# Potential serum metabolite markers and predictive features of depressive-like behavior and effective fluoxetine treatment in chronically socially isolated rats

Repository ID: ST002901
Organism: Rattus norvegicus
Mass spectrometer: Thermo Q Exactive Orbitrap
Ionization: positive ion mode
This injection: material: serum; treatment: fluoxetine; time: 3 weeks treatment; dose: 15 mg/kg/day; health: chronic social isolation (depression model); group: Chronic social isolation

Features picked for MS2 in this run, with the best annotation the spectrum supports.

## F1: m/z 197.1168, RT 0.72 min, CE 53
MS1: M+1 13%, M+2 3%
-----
{67.0545, 14} (C5H7+)
{68.9932, 16}
{153.0550, 39} (C8H9O3+ (loss of C3H8))
{197.1176, 100} (C11H17O3+ (precursor))
-----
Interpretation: Ion formula C11H17O3+; adduct and structure open.
Candidates for C11H16O3 [M+H]+, with the chance of each: 5-butyl-4-methoxy-6-methyl-2H-pyran-2-one, CCCCc1c(OC)cc(=O)oc1C, p=0.35; CCc1c(O)oc(C(C)CC)cc1=O, p=0.12; Versicolone B, CCC(C)c1oc(CO)cc(=O)c1C, p=0.07; other, p=0.46

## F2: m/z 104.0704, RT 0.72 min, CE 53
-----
{58.0656, 70} (C3H8N+ (loss of CH2O2))
{58.9115, 6}
{60.0812, 100} (C3H10N+ (loss of CO2))
{91.9501, 7}
-----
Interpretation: Likely formula C4H9NO2 ([M+H]+, ion C4H10NO2+).
Candidates for C4H9NO2 [M+H]+, with the chance of each: N-Ethylglycine, CCNCC(=O)O, p=0.33; Dimethylglycine, CN(C)CC(=O)O, p=0.10; 3-amino-1-hydroxybutan-2-one, CC(N)C(=O)CO, p=0.05; Methyl L-alaninate, COC(=O)C(C)N, p=0.04; other, p=0.48

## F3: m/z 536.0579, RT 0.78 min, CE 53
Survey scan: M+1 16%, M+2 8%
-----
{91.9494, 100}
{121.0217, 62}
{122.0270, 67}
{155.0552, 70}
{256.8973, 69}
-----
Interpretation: No annotation.

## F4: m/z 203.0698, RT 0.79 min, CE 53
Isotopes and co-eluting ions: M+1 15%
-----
{83.0131, 14} (C4H3O2+)
{91.0542, 17} (C7H7+)
{95.0494, 15} (C6H7O+)
{115.0545, 95} (C9H7+ (loss of C3H4O3))
{128.0624, 21} (C10H8+•)
{129.0706, 18} (C10H9+ (loss of C2H2O3))
{203.0712, 100} (C12H11O3+ (precursor))
-----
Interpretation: Ion formula C12H11O3+; adduct and structure open.

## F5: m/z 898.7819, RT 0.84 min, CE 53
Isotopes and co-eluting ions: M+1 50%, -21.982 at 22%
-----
{65.0389, 17} (C5H5+)
{67.0546, 100} (C5H7+)
{69.0701, 12} (C5H9+)
{79.0545, 50} (C6H7+)
{81.0701, 48} (C6H9+)
{91.0545, 42} (C7H7+)
{93.0702, 18} (C7H9+)
{95.0494, 21} (C6H7O+)
{95.0859, 16} (C7H11+)
{105.0455, 6}
{105.0703, 10} (C8H9+)
{107.0862, 6} (C8H11+)
{601.5158, 9}
{881.7699, 9}
{898.7870, 77} (C57H104NO6+ (precursor))
-----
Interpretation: Likely formula C57H100O6 ([M+NH4]+, ion C57H104NO6+).

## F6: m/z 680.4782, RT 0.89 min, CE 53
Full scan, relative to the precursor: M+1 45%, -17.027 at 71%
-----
{53.0390, 8} (C4H5+)
{55.0547, 5} (C4H7+)
{57.0704, 65} (C4H9+)
{65.0390, 9} (C5H5+)
{79.0546, 8} (C6H7+)
{91.0545, 48} (C7H7+)
{91.9473, 6}
{91.9529, 4}
{95.0494, 32} (C6H7O+)
{104.0626, 7}
{105.0452, 8}
{105.0704, 11} (C8H9+)
{115.0547, 5} (C9H7+)
{117.0704, 22} (C9H9+)
{119.0858, 5} (C9H11+)
{131.0860, 4} (C10H11+)
{147.1177, 5} (C11H15+)
{152.0624, 20}
{153.0703, 7} (C12H9+)
{168.0573, 8}
{233.0368, 5} (C12H10O3P+)
{251.0474, 10} (C12H12O4P+)
{327.0789, 85} (C18H16O4P+)
{383.1421, 58} (C22H24O4P+)
{439.2062, 28}
{495.2638, 6}
{663.3466, 5}
{663.4558, 100} (C42H64O4P+ (loss of NH3))
-----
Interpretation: Ion formula C42H67NO4P+; adduct and structure open.

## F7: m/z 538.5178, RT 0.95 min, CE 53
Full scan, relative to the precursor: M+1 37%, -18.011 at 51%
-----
{53.0391, 7} (C4H5+)
{55.0547, 24} (C4H7+)
{56.0500, 20} (C3H6N+)
{57.0704, 14} (C4H9+)
{65.0389, 10} (C5H5+)
{67.0421, 16}
{67.0546, 26} (C5H7+)
{69.0702, 7} (C5H9+)
{79.0544, 20} (C6H7+)
{80.0496, 18} (C5H6N+)
{81.0575, 18}
{81.0702, 12} (C6H9+)
{82.0654, 73} (C5H8N+)
{91.0546, 10} (C7H7+)
{91.9520, 6}
{93.0701, 6} (C7H9+)
{94.0654, 12} (C6H8N+)
{95.0494, 9} (C6H7O+)
{95.0732, 10}
{95.0860, 8} (C7H11+)
{96.0811, 12} (C6H10N+)
{105.0453, 4}
{108.0812, 6} (C7H10N+)
{264.2691, 91} (C18H34N+)
{282.2773, 5}
{502.4949, 5}
{520.5105, 100} (C34H66NO2+ (loss of H2O))
{538.5232, 6} (C34H68NO3+ (precursor))
-----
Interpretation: Likely formula C34H67NO3 ([M+H]+, ion C34H68NO3+). Class: Sphingolipids.

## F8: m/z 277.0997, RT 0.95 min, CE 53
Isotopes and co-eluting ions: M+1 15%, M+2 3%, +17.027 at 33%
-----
{74.0061, 44} (C2H4NS+)
{75.0266, 36} (C3H7S+)
{79.0545, 13} (C6H7+)
{91.0544, 7} (C7H7+)
{95.0495, 12} (C6H7O+)
{102.0375, 100} (C4H8NS+)
{103.0545, 14} (C8H7+)
{105.0702, 17} (C8H9+)
{120.0812, 6} (C8H10N+)
{148.0761, 12} (C9H10NO+)
{249.1064, 10} (C13H17N2OS+ (loss of CO))
{277.1011, 38} (C14H17N2O2S+ (precursor))
-----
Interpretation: Ion formula C14H17N2O2S+; adduct and structure open.

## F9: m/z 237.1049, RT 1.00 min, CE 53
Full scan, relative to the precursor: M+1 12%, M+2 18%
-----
{53.0391, 6} (C4H5+)
{57.0340, 5} (C3H5O+)
{74.0603, 13} (C3H8NO+)
{79.0544, 32} (C6H7+)
{91.0545, 8} (C7H7+)
{95.0494, 21} (C6H7O+)
{103.0545, 73} (C8H7+)
{105.0450, 6} (C6H5N2+)
{105.0702, 44} (C8H9+)
{106.0654, 3} (C7H8N+)
{107.0732, 13}
{118.0654, 10} (C8H8N+)
{122.0968, 11} (C8H12N+)
{130.0655, 36} (C9H8N+)
{131.0733, 12} (C9H9N+•)
{135.0807, 3} (C9H11O+)
{148.0761, 10} (C9H10NO+ (loss of C3H7NS))
{164.0532, 46} (C9H10NS+ (loss of C3H7NO))
{181.0791, 5} (C9H13N2S+ (loss of C3H4O))
{237.1062, 100} (C12H17N2OS+ (precursor))
-----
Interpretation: Likely formula C12H16N2OS ([M+H]+, ion C12H17N2OS+). Class: Benzene and substituted derivatives.

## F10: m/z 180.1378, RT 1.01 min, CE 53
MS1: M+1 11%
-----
{53.0391, 6} (C4H5+)
{55.0548, 24} (C4H7+)
{58.0656, 6} (C3H8N+)
{67.0546, 4} (C5H7+)
{69.0335, 3} (C4H5O+)
{79.0544, 7} (C6H7+)
{80.0496, 7} (C5H6N+)
{81.0574, 8}
{81.0701, 4} (C6H9+ (loss of C5H9NO))
{82.0654, 66} (C5H8N+ (loss of C6H10O))
{83.0494, 29} (C5H7O+ (loss of C6H11N))
{91.0545, 4} (C7H7+ (loss of C4H11NO))
{91.9514, 3}
{94.0656, 4} (C6H8N+ (loss of C5H10O))
{95.0493, 9} (C6H7O+ (loss of C5H11N))
{96.0809, 6} (C6H10N+ (loss of C5H8O))
{108.0811, 3} (C7H10N+ (loss of C4H8O))
{121.1010, 4} (C9H13+ (loss of C2H5NO))
{122.0970, 3} (C8H12N+ (loss of C3H6O))
{124.0760, 54} (C7H10NO+ (loss of C4H8))
{139.1116, 3} (C9H15O+ (loss of C2H3N))
{155.0125, 3}
{170.8980, 3}
{180.1387, 100} (C11H18NO+ (precursor))
-----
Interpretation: Ion formula C11H18NO+; adduct and structure open.

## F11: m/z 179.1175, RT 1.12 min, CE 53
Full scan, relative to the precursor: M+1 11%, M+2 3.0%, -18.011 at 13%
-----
{85.8761, 15}
{91.0545, 32} (C7H7+ (loss of C3H8N2O))
{93.0702, 57} (C7H9+ (loss of C3H6N2O))
{95.0496, 36} (C6H7O+ (loss of C4H8N2))
{115.0544, 34} (C9H7+ (loss of CH8N2O))
{116.0622, 23} (C9H8+•)
{120.0813, 74} (C8H10N+ (loss of C2H5NO))
{122.0844, 28} (C7H10N2+•)
{137.1076, 100} (C8H13N2+ (loss of C2H2O))
{141.0703, 34}
{161.1078, 58} (C10H13N2+ (loss of H2O))
-----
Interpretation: Ion formula C10H15N2O+; adduct and structure open. Class: Benzene and substituted derivatives.

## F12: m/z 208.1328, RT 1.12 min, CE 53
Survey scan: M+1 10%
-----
{79.0544, 34} (C6H7+)
{95.0495, 13} (C6H7O+)
{106.0655, 36} (C7H8N+)
{107.0736, 9}
{110.0604, 13} (C6H8NO+ (loss of C6H10O))
{118.0656, 16} (C8H8N+ (loss of C4H10O2))
{119.0733, 100} (C8H9N+•)
{120.0817, 11} (C8H10N+ (loss of C4H8O2))
{125.0163, 7}
{132.0811, 7} (C9H10N+ (loss of C3H8O2))
{162.1280, 62} (C11H16N+ (loss of CH2O2))
{190.1232, 74} (C12H16NO+ (loss of H2O))
{208.1337, 53} (C12H18NO2+ (precursor))
-----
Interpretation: Ion formula C12H18NO2+; adduct and structure open. Class: Pyridines and derivatives.

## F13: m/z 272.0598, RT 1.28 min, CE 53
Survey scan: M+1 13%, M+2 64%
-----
{67.0546, 5} (C5H7+)
{89.0390, 6} (C7H5+)
{99.0000, 5} (C5H4Cl+)
{115.0547, 16} (C9H7+)
{123.0000, 18} (C7H4Cl+)
{124.0080, 6}
{128.0625, 7}
{129.0704, 5} (C10H9+)
{149.0156, 5} (C9H6Cl+)
{152.0625, 6}
{153.0698, 5}
{158.9769, 100} (C7H5Cl2+)
{162.0237, 9}
{185.9879, 5} (C8H6Cl2N+ (loss of C5H10O))
{196.9924, 6} (C10H7Cl2+ (loss of C3H9NO))
{213.0238, 5} (C11H11Cl2+ (loss of C2H5NO))
{254.0505, 15} (C13H14Cl2N+ (loss of H2O))
{272.0610, 41} (C13H16Cl2NO+ (precursor))
-----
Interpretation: Likely formula C13H15Cl2NO ([M+H]+, ion C13H16Cl2NO+). Class: Benzene and substituted derivatives.
Candidates for C13H15Cl2NO [M+H]+, with the chance of each: CNC1(c2cccc(Cl)c2Cl)CCCCC1=O (in silico), p=0.09; CNC1(c2ccc(Cl)c(Cl)c2)CCCCC1=O (in silico), p=0.05; other, p=0.86

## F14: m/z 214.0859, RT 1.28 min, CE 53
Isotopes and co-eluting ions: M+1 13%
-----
{68.9418, 6}
{91.9536, 6}
{128.0497, 13} (C9H6N+ (loss of C4H6O2))
{156.1085, 7}
{167.0736, 100} (C12H9N+•)
{168.0814, 29} (C12H10N+ (loss of CH2O2))
{196.0756, 37} (C13H10NO+ (loss of H2O))
{214.0871, 28} (C13H12NO2+ (precursor))
-----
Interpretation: Likely formula C13H11NO2 ([M+H]+, ion C13H12NO2+).
Candidates for C13H11NO2 [M+H]+, with the chance of each: 1-quinolin-2-ylcyclopropane-1-carboxylic acid, O=C(O)C1(c2ccc3ccccc3n2)CC1, p=0.10; N-phenylanthranilic acid, O=C(O)c1ccccc1Nc1ccccc1, p=0.08; other, p=0.82

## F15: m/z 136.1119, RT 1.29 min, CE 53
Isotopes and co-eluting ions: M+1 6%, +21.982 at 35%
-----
{57.9637, 8}
{58.9548, 8}
{70.0036, 9}
{108.9333, 12}
{120.0811, 88} (C8H10N+ (loss of CH4))
{121.0890, 36} (C8H11N+•)
{133.0294, 9}
{136.1126, 100} (C9H14N+ (precursor))
-----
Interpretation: Ion formula C9H14N+; adduct and structure open.

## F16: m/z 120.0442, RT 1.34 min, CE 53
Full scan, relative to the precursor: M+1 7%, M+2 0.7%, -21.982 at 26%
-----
{50.9931, 11}
{65.0389, 100} (C5H5+ (loss of C2HNO))
{78.9136, 16}
{92.0498, 99} (C6H6N+ (loss of CO))
{120.0445, 75} (C7H6NO+ (precursor))
-----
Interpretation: Likely formula C7H5NO ([M+H]+, ion C7H6NO+).
Candidates for C7H5NO [M+H]+, with the chance of each: 2-Hydroxybenzonitrile, N#Cc1ccccc1O, p=0.47; Benzoxazole, c1ccc2ocnc2c1, p=0.09; Anthranil, c1ccc2nocc2c1, p=0.04; other, p=0.40

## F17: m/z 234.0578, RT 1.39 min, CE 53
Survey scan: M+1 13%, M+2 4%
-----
{57.9876, 7}
{58.9955, 100} (C2H3S+)
{86.9902, 5} (C3H3OS+)
{95.0494, 6} (C6H7O+)
{103.0545, 30} (C8H7+)
{130.0656, 54} (C9H8N+)
{188.0533, 33} (C11H10NS+ (loss of CH2O2))
{234.0589, 40} (C12H12NO2S+ (precursor))
-----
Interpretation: Ion formula C12H12NO2S+; adduct and structure open.

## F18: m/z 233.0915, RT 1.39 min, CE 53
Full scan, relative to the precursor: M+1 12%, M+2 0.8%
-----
{79.0545, 13} (C6H7+)
{89.0389, 9} (C7H5+)
{91.0545, 30} (C7H7+)
{95.0495, 4} (C6H7O+)
{106.0655, 14} (C7H8N+)
{109.0652, 4} (C7H9O+)
{116.0499, 18} (C8H6N+)
{118.0655, 20} (C8H8N+)
{134.0603, 7} (C8H8NO+ (loss of C4H5NO2))
{144.0450, 13} (C9H6NO+ (loss of C3H7NO2))
{161.0715, 100} (C9H9N2O+ (loss of C3H4O2))
{233.0927, 61} (C12H13N2O3+ (precursor))
-----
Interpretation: Likely formula C12H12N2O3 ([M+H]+, ion C12H13N2O3+).
Candidates for C12H12N2O3 [M+H]+, with the chance of each: 3-(8-methyl-4-oxoquinazolin-3-yl)propanoic acid, Cc1cccc2c(=O)n(CCC(=O)O)cnc12, p=0.44; 3-(6-methyl-4-oxoquinazolin-3-yl)propanoic acid, Cc1ccc2ncn(CCC(=O)O)c(=O)c2c1, p=0.06; 3-(5-methyl-4-oxoquinazolin-3-yl)propanoic acid, Cc1cccc2ncn(CCC(=O)O)c(=O)c12, p=0.04; other, p=0.46

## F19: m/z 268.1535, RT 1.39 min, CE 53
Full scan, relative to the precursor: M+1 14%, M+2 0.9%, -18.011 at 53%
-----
{59.0496, 20} (C3H7O+)
{79.0545, 15} (C6H7+)
{80.0498, 6} (C5H6N+)
{91.0545, 5} (C7H7+)
{93.0576, 4}
{93.0702, 4} (C7H9+)
{94.0655, 7} (C6H8N+)
{95.0497, 5} (C6H7O+)
{96.0810, 5} (C6H10N+)
{106.0655, 22} (C7H8N+)
{107.0733, 63} (C7H9N+•)
{108.0812, 11} (C7H10N+)
{120.0812, 24} (C8H10N+)
{121.0890, 24} (C8H11N+•)
{122.0967, 9} (C8H12N+)
{135.1003, 6}
{152.0714, 6} (C8H10NO2+)
{166.0868, 100} (C9H12NO2+)
{250.1448, 28} (C14H20NO3+ (loss of H2O))
-----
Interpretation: Best ion formula, uncertain: C14H22NO4+. Another ion of the same compound would help confirm this.

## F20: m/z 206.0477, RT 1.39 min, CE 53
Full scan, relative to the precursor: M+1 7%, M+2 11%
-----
{58.9955, 100} (C2H3S+)
{86.9901, 12} (C3H3OS+)
{100.0219, 38} (C4H6NS+)
{102.0552, 17} (C4H8NO2+)
{105.0010, 8} (C3H5O2S+)
{146.0273, 28} (C5H8NO2S+ (loss of C2H4O2))
{160.0434, 4} (C6H10NO2S+ (loss of CH2O2))
{206.0478, 8} (C7H12NO4S+ (precursor))
-----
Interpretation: Likely formula C7H11NO4S ([M+H]+, ion C7H12NO4S+). Class: Carboxylic acids and derivatives.
Candidates for C7H11NO4S [M+H]+, with the chance of each: COC(=O)C1(C)NC(C(=O)O)CS1 (in silico), p=0.13; COC(=O)C1CSC(CC(=O)O)N1, p=0.05; other, p=0.82

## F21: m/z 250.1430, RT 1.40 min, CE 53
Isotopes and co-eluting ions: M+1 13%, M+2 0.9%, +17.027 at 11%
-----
{55.0547, 6} (C4H7+)
{79.0544, 9} (C6H7+)
{83.0495, 4} (C5H7O+)
{95.0494, 4} (C6H7O+)
{96.0810, 7} (C6H10N+)
{106.0654, 21} (C7H8N+)
{107.0732, 74} (C7H9N+•)
{108.0811, 6} (C7H10N+)
{120.0811, 22} (C8H10N+)
{121.0890, 20} (C8H11N+•)
{128.0500, 12} (C9H6N+)
{146.0606, 9} (C9H8NO+)
{161.0299, 8}
{166.0867, 100} (C9H12NO2+ (loss of C5H8O))
{204.0484, 8}
{250.1446, 29} (C14H20NO3+ (precursor))
-----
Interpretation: Precursor ion composition C14H20NO3+; no structure assigned. Co-elutes with F19, which gives this ion as a fragment: possibly formed in the source.

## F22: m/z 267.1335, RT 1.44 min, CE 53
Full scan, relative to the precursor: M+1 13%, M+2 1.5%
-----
{55.0547, 5} (C4H7+)
{56.0500, 9} (C3H6N+)
{67.0545, 10} (C5H7+)
{79.0544, 5} (C6H7+)
{80.0497, 28} (C5H6N+)
{82.0654, 4} (C5H8N+)
{84.0810, 30} (C5H10N+)
{91.0544, 5} (C7H7+)
{106.0654, 11} (C7H8N+)
{117.0704, 6} (C9H9+)
{118.0653, 9} (C8H8N+)
{119.0734, 9}
{132.0812, 6} (C9H10N+)
{134.0968, 100} (C9H12N+)
{161.1080, 11} (C10H13N2+)
{162.0917, 16} (C10H12NO+)
{197.1288, 6} (C10H17N2O2+ (loss of C3H2O2))
{239.1397, 16} (C12H19N2O3+ (loss of CO))
{267.1338, 4} (C13H19N2O4+ (precursor))
-----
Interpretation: Likely formula C13H18N2O4 ([M+H]+, ion C13H19N2O4+).
Candidates for C13H18N2O4 [M+H]+, with the chance of each: CC(=O)NC(CCCCn1cccc1C=O)C(=O)O (in silico), p=0.22; other, p=0.78
